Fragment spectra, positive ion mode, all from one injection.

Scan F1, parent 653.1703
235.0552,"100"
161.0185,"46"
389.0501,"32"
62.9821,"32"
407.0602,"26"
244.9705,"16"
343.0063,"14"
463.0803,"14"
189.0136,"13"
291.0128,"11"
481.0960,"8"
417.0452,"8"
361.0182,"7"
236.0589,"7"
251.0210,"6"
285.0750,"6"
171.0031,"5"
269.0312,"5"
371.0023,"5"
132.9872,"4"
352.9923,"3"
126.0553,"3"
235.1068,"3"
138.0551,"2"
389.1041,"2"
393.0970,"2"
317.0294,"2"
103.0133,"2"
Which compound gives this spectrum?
Not annotated. Eluted at 0.8 min.

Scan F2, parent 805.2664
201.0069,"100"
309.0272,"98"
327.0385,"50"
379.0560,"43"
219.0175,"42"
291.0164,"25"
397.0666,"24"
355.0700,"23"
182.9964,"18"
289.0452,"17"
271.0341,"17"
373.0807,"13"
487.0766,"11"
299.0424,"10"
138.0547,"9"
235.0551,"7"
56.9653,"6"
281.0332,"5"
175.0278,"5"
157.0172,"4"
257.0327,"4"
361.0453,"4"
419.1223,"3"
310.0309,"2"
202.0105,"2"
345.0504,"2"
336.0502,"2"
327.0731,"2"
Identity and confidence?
No confident match or formula. Eluted at 0.8 min.

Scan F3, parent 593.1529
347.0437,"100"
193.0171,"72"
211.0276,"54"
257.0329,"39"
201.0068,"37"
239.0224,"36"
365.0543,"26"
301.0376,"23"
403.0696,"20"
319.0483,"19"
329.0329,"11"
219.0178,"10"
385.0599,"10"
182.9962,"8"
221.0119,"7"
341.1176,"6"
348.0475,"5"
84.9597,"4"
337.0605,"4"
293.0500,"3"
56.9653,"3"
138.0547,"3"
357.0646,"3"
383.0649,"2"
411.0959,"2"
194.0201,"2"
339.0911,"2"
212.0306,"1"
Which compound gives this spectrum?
Unassigned. Eluted at 0.9 min.

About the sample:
Organism or sample type: Homo sapiens
Instrument: Q Exactive
Study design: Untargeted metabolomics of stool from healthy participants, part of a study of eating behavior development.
Material: stool
Method: C18 RP-UHPLC, Q Exactive, positive mode
Clinical group: healthy
Extract: ethanol-water (9:1)
Data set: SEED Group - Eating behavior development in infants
